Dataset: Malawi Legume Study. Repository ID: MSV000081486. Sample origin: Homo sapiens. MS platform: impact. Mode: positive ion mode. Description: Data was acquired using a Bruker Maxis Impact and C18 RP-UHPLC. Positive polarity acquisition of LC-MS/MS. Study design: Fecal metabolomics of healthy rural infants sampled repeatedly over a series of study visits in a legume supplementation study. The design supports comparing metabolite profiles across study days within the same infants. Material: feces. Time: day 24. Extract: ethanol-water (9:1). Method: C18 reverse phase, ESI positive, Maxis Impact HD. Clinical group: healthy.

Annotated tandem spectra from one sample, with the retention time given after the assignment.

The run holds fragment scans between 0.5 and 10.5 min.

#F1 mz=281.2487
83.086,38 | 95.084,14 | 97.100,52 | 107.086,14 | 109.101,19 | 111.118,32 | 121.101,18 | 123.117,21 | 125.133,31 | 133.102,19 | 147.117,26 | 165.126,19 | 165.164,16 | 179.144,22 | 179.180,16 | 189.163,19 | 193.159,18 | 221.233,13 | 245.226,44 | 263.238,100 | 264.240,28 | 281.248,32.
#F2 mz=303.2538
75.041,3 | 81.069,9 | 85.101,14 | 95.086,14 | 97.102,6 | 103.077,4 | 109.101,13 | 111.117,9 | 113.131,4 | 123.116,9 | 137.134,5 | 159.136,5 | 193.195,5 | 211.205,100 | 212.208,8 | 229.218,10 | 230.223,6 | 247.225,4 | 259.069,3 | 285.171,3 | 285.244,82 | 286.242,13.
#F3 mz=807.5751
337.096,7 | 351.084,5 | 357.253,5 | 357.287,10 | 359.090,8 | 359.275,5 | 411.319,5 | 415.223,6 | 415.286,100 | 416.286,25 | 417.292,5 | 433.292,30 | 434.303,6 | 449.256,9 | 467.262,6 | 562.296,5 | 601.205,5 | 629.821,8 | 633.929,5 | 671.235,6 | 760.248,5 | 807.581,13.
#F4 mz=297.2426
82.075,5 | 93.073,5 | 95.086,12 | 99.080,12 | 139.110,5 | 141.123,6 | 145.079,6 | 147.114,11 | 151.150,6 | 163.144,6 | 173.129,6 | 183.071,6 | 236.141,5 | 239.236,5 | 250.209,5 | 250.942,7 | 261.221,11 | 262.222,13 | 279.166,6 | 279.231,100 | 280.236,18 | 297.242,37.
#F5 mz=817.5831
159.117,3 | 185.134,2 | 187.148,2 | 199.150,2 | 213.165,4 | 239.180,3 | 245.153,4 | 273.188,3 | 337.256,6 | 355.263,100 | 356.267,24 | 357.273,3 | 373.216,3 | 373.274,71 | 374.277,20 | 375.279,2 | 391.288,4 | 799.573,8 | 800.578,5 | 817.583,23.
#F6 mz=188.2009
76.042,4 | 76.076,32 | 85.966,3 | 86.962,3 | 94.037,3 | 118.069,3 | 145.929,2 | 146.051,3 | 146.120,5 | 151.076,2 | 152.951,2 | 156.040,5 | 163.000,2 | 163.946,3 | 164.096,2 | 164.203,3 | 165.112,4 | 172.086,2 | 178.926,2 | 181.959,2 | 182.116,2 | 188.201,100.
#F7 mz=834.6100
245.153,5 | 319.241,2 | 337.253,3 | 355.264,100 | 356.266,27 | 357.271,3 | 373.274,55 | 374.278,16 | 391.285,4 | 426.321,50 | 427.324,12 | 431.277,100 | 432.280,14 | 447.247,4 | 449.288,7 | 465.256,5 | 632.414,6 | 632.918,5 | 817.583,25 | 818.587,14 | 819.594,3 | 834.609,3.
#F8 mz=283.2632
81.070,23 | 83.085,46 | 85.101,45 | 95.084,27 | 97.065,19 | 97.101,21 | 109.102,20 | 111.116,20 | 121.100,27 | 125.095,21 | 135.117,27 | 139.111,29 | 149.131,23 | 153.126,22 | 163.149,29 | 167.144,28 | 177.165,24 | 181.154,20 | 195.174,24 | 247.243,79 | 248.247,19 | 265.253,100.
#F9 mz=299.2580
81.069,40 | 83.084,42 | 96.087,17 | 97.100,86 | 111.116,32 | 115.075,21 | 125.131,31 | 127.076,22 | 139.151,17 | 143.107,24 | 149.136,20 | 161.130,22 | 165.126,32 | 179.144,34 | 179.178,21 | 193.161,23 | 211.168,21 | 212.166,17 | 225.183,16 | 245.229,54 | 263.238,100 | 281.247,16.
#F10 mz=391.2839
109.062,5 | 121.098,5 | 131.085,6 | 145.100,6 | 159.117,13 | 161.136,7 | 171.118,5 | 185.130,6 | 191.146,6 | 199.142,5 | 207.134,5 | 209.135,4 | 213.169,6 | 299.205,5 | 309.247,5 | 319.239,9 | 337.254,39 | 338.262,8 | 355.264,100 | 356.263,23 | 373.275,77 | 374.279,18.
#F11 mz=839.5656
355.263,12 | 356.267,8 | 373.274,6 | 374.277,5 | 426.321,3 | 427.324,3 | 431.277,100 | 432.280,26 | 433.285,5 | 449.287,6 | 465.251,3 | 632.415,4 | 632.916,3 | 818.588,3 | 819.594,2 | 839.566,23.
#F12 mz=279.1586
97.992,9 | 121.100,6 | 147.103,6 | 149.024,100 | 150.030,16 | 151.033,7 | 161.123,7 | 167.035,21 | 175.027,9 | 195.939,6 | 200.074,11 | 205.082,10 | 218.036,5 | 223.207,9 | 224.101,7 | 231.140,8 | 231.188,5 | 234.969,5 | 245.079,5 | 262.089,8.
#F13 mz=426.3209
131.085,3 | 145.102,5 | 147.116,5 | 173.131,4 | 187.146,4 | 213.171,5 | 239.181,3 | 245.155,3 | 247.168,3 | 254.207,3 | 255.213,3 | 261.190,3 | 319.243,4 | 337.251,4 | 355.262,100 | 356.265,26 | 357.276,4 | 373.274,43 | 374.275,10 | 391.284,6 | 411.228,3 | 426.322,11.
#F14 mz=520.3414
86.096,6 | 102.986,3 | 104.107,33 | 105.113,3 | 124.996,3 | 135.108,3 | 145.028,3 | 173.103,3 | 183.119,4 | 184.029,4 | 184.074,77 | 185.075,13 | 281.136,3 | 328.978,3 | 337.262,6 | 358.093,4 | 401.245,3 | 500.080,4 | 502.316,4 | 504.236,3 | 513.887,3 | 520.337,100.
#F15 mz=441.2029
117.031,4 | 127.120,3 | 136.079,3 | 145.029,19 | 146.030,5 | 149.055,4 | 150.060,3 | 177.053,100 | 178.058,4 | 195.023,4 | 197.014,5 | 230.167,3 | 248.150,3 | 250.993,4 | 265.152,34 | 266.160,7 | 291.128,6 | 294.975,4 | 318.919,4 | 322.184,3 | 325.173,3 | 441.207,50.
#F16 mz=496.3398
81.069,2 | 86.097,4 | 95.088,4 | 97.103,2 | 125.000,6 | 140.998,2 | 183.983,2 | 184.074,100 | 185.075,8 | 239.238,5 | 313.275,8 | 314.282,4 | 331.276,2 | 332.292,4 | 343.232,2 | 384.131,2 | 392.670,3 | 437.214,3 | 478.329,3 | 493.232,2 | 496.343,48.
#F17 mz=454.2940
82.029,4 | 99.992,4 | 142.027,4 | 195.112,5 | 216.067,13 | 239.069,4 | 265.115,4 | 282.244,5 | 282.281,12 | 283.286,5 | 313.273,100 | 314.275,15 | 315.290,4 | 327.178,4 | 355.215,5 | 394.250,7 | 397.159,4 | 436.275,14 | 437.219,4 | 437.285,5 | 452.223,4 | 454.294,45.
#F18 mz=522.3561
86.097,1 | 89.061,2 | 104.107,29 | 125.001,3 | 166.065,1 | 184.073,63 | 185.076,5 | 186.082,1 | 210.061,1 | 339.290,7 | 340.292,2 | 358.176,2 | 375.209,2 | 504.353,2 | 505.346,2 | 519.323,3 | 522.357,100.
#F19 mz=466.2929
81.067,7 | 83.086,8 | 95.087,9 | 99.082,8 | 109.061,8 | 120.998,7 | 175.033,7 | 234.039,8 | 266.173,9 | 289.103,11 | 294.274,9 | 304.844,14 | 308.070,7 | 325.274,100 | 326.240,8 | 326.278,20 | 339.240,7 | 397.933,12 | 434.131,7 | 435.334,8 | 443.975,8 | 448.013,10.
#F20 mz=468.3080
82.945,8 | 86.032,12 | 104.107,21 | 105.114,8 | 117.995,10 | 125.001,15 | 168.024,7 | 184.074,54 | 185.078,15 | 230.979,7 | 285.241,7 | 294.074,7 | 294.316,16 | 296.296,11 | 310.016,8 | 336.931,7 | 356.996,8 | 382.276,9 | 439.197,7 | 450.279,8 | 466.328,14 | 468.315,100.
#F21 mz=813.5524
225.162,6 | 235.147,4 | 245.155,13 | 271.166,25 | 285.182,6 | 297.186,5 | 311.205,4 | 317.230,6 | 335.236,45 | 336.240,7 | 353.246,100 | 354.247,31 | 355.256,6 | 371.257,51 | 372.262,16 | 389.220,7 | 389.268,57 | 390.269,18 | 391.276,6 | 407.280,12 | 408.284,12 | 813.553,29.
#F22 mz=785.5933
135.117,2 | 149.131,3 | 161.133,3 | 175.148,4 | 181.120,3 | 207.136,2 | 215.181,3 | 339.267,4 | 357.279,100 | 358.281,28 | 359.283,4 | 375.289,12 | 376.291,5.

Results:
F1 (281.2487): The ion is C18H33O2+. Estimated probability 1.00. Eluted at 5.9 min.
Assigned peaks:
- 281.248 C18H33O2+ (precursor)
- 263.238 C18H31O+ loss of H2O
- 245.226 C18H29+ loss of 2 H2O
- 193.159 C13H21O+ loss of C5H12O
- 179.180 C13H23+
- 179.144 C12H19O+
- 165.164 C12H21+
- 165.126 C11H17O+
- 147.117 C11H15+
- 133.102 C10H13+
- 125.133 C9H17+
- 123.117 C9H15+
- 121.101 C9H13+
- 109.101 C8H13+
- 107.086 C8H11+
- 97.100 C7H13+
- 95.084 C7H11+
- 83.086 C6H11+
F2 (303.2538): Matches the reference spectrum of MG 14:0: C17H34O4, ion [M+H]+. Eluted at 6.3 min.
Assigned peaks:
- 285.244 C17H33O3+ loss of H2O
- 229.218 C14H29O2+ loss of C3H6O2
- 211.205 C14H27O+ loss of C3H8O3
- 193.195 C14H25+
- 123.116 C9H15+
- 111.117 C8H15+
- 109.101 C8H13+
- 97.102 C7H13+
- 95.086 C7H11+
- 85.101 C6H13+
- 81.069 C6H9+
F3 (807.5751): The ion is C48H80NaO8+. Estimated probability 1.00. Eluted at 5.2 min.
Assigned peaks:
- 807.581 C48H80NaO8+ (precursor)
- 449.256 C25H37O7+
- 415.286 C26H39O4+
- 359.275 C27H35+
F4 (297.2426): The ion is C18H33O3+. Eluted at 5.1 min.
Assigned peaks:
- 297.242 C18H33O3+ (precursor)
- 279.231 C18H31O2+ loss of H2O
- 261.221 C18H29O+ loss of 2 H2O
- 239.236 C16H31O+ loss of C2H2O2
- 99.080 C6H11O+
- 95.086 C7H11+
F5 (817.5831): The ion is C48H81O10+. Estimated probability 1.00. Eluted at 4.5 min.
Assigned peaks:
- 817.583 C48H81O10+ (precursor)
- 799.573 C48H79O9+ loss of H2O
- 373.274 C24H37O3+
- 355.263 C24H35O2+
- 337.256 C17H37O6+
- 213.165 C16H21+
F6 (188.2009): Likely formula C11H25NO ([M+H]+, ion C11H26NO+). Likely class: Organonitrogen compounds. Eluted at 3.8 min.
Assigned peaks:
- 188.201 C11H26NO+ (precursor)
- 76.076 C3H10NO+
Candidates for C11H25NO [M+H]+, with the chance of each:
- 0.32 CCCCC(CC)COCCCN
- 0.68 other
F7 (834.6100): The ion is C48H84NO10+. Eluted at 4.5 min.
Assigned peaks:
- 834.609 C48H84NO10+ (precursor)
- 817.583 C48H81O10+ loss of NH3
- 632.414 C36H58NO8+
- 431.277 C26H39O5+
- 426.321 C24H44NO5+
- 391.285 C24H39O4+
- 373.274 C24H37O3+
- 355.264 C24H35O2+
- 245.153 C16H21O2+
F8 (283.2632): The ion is C18H35O2+. Eluted at 6.3 min.
Assigned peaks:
- 265.253 C18H33O+ loss of H2O
- 247.243 C18H31+ loss of 2 H2O
- 195.174 C13H23O+ loss of C5H12O
- 167.144 C11H19O+
- 153.126 C10H17O+
- 149.131 C11H17+
- 139.111 C9H15O+
- 135.117 C10H15+
- 125.095 C8H13O+
- 121.100 C9H13+
- 111.116 C8H15+
- 109.102 C8H13+
- 97.101 C7H13+
- 97.065 C6H9O+
- 85.101 C6H13+
- 83.085 C6H11+
- 81.070 C6H9+
F9 (299.2580): The ion is C18H35O3+. Eluted at 4.9 min.
Assigned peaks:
- 281.247 C18H33O2+ loss of H2O
- 263.238 C18H31O+ loss of 2 H2O
- 179.178 C13H23+
- 143.107 C8H15O2+
- 127.076 C7H11O2+
- 115.075 C6H11O2+
- 111.116 C8H15+
- 97.100 C7H13+
- 83.084 C6H11+
- 81.069 C6H9+
F10 (391.2839): Level 3: C24H38O4 | [M+H]+ | 3a,7k-chenodeoxy-cholic-acid or isomer | CC(CCC(=O)O)C1CCC2C3C(=O)CC4CC(O)CCC4(C)C3CCC12C. Eluted at 4.9 min.
Assigned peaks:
- 373.275 C24H37O3+ loss of H2O
- 355.264 C24H35O2+ loss of 2 H2O
- 337.254 C24H33O+ loss of 3 H2O
- 159.117 C12H15+
F11 (839.5656): The ion is C48H80NaO10+. Estimated probability 1.00. Eluted at 4.5 min.
F12 (279.1586): Likely formula C16H22O4 ([M+H]+, ion C16H23O4+). Likely class: Benzene and substituted derivatives. Estimated probability 0.91. Eluted at 6.1 min.
Assigned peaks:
- 231.140 C15H19O2+ loss of CH4O2
- 167.035 C8H7O4+
- 149.024 C8H5O3+
- 147.103 C7H15O3+
- 121.100 C9H13+
Candidates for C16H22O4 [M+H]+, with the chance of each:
- 0.09 Dibutyl phthalate, CCCCOC(=O)c1ccccc1C(=O)OCCCC
- 0.04 Diisobutyl phthalate, CC(C)COC(=O)c1ccccc1C(=O)OCC(C)C
- 0.03 Octyl hydrogen phthalate, CCCCCCCCOC(=O)c1ccccc1C(=O)O
- 0.84 other
F13 (426.3209): cholic acid, CC(CCC(=O)O)C1CCC2C3C(O)CC4CC(O)CCC4(C)C3CC(O)C12C or a close isomer (C24H40O5, [M+NH4]+). Estimated probability 0.95. Eluted at 4.5 min.
Assigned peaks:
- 426.322 C24H44NO5+ (precursor)
- 391.284 C24H39O4+ loss of H2O + NH3
- 373.274 C24H37O3+ loss of 2 H2O + NH3
- 355.262 C24H35O2+ loss of H9NO3
- 147.116 C11H15+
- 145.102 C11H13+
Candidates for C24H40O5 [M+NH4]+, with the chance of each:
- 0.43 cholic acid, CC(CCC(=O)O)C1CCC2C3C(O)CC4CC(O)CCC4(C)C3CC(O)C12C
- 0.10 Muricholic acid, CC(CCC(=O)O)C1CCC2C3C(O)C(O)C4CC(O)CCC4(C)C3CCC12C
- 0.07 CC(CCC(=O)O)C1C(O)CC2C3C(O)CC4CCCCC4(C)C3CC(O)C21C
- 0.05 CC(CCC(=O)O)C1CC(O)C2C3CCC4CC(O)CCC4(C)C3C(O)CC12C
- 0.04 1,3,12-Trihydroxycholan-24-oic acid, CC(CCC(=O)O)C1CCC2C3CCC4CC(O)CC(O)C4(C)C3CC(O)C12C
- 0.31 other
F14 (520.3414): [M+H]+ of LPC 18:2, C26H50NO7P (rule-based lipid annotation). Eluted at 5.8 min.
Assigned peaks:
- 520.337 C26H51NO7P+ (precursor)
- 401.245 C21H38O5P+
- 145.028 C9H5O2+
- 104.107 C5H14NO+
- 86.096 C5H12N+
F15 (441.2029): C24H28N2O6, [M+H]+: Diferuloyl putrescine or an isomer (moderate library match). COc1cc(C=CC(=O)NCCCCNC(=O)C=Cc2ccc(O)c(OC)c2)ccc1O. Eluted at 3.5 min.
Assigned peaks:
- 441.207 C24H29N2O6+ (precursor)
- 177.053 C10H9O3+
- 145.029 C9H5O2+
- 117.031 C3H5N2O3+
F16 (496.3398): The ion is C24H51NO7P+. Likely class: Glycerophospholipids. Eluted at 6.0 min.
Assigned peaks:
- 496.343 C24H51NO7P+ (precursor)
- 313.275 C19H37O3+
- 239.238 C16H31O+
- 125.000 C2H6O4P+
F17 (454.2940): lysophosphatidylethanolamine; LPE 16:0; C21H44NO7P; [M+H]+. Eluted at 5.9 min.
Assigned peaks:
- 454.294 C21H45NO7P+ (precursor)
- 313.273 C19H37O3+
- 282.281 C18H36NO+
- 282.244 C17H32NO2+
- 142.027 C2H9NO4P+
- 82.029 C4H4NO+
F18 (522.3561): lysophosphatidylcholine; LPC 18:1; C26H52NO7P; [M+H]+. Eluted at 6.3 min.
Assigned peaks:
- 522.357 C26H53NO7P+ (precursor)
- 339.290 C21H39O3+
- 184.073 C5H15NO4P+
- 125.001 C2H6O4P+
- 104.107 C5H14NO+
F19 (466.2929): lysophosphatidylethanolamine; LPE 17:1; C22H44NO7P; [M+H]+. Eluted at 5.7 min.
Assigned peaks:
- 325.274 C20H37O3+
- 99.082 C6H11O+
- 95.087 C7H11+
- 83.086 C6H11+
F20 (468.3080): lysophosphatidylcholine; LPC 14:0; C22H46NO7P; [M+H]+. Eluted at 5.4 min.
Assigned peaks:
- 296.296 C19H38NO+
- 294.316 C20H40N+
- 285.241 C17H33O3+
- 184.074 C5H15NO4P+
- 104.107 C5H14NO+
F21 (813.5524): The ion is C48H77O10+. Eluted at 4.2 min.
Assigned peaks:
- 813.553 C48H77O10+ (precursor)
- 407.280 C24H39O5+
- 389.268 C24H37O4+
- 389.220 C19H33O8+
- 371.257 C24H35O3+
- 353.246 C24H33O2+
- 335.236 C24H31O+
- 311.205 C14H31O7+
- 297.186 C20H25O2+
- 245.155 C16H21O2+
- 235.147 C18H19+
F22 (785.5933): The ion is C48H81O8+. Estimated probability 1.00. Eluted at 5.2 min.
Assigned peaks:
- 375.289 C24H39O3+
- 357.279 C24H37O2+
- 339.267 C24H35O+
Candidates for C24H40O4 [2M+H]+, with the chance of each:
- 0.30 ChenoDeoxyCholic acid, CC(CCC(=O)O)C1CCC2C3C(O)CC4CC(O)CCC4(C)C3CCC12C
- 0.06 Hyodeoxycholic acid, CC(CCC(=O)O)C1CCC2C3CC(O)C4CC(O)CCC4(C)C3CCC12C
- 0.64 other
